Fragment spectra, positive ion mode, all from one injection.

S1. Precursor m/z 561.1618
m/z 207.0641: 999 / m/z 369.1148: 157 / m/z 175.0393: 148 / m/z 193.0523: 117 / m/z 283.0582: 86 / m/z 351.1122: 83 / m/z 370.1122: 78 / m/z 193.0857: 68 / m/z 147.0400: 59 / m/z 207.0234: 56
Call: Unknown. RT = 3.2 min

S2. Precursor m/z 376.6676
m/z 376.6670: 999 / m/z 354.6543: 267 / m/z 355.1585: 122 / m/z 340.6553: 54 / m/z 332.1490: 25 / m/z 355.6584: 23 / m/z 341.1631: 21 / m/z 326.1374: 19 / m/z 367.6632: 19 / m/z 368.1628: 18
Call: Unassigned. RT = 3.6 min

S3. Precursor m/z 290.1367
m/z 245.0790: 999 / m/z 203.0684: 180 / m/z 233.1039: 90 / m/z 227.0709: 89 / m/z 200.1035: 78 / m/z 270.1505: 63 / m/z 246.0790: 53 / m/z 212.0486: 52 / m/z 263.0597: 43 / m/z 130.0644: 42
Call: The ion is C16H20NO4+. RT = 3.8 min.
Annotated peaks: 245.0790: C14H13O4+ loss of C2H7N; 203.0684: C12H11O3+ loss of C4H9NO; 130.0644: C9H8N+

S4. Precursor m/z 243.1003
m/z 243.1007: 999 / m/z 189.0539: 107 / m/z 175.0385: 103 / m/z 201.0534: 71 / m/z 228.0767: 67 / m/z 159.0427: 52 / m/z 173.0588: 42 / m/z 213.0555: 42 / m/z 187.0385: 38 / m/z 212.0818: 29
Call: The ion is C15H15O3+. Likely class: Coumarins and derivatives. RT = 4.0 min.
Annotated peaks: 243.1007: C15H15O3+ (precursor); 228.0767: C14H12O3+•; 212.0818: C14H12O2+•; 201.0534: C12H9O3+ loss of C3H6; 189.0539: C11H9O3+ loss of C4H6; 187.0385: C11H7O3+ loss of C4H8; 175.0385: C10H7O3+ loss of C5H8; 173.0588: C11H9O2+ loss of C4H6O; 159.0427: C10H7O2+ loss of C5H8O

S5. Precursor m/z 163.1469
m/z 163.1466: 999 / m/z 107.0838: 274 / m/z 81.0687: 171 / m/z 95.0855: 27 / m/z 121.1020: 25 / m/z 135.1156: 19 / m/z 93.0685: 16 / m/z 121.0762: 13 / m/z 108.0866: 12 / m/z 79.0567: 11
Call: The ion is C12H19+. RT = 8.0 min.
Annotated peaks: 163.1466: C12H19+ (precursor); 135.1156: C10H15+ loss of C2H4; 107.0838: C8H11+ loss of C4H8; 95.0855: C7H11+ loss of C5H8; 93.0685: C7H9+ loss of C5H10; 81.0687: C6H9+ loss of C6H10

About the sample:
Sample origin: Citrus sinensis
Acquired on: maXis 4G
Preparation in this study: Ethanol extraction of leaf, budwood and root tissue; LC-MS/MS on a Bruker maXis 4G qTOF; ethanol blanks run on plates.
Material: Budwood
Strain: Parson Brown scion
Health: Survivor
Disease rating: 2
Genotype: rootstock Sour Orange
Extract: ethanol
Setting: orchard grove
Project: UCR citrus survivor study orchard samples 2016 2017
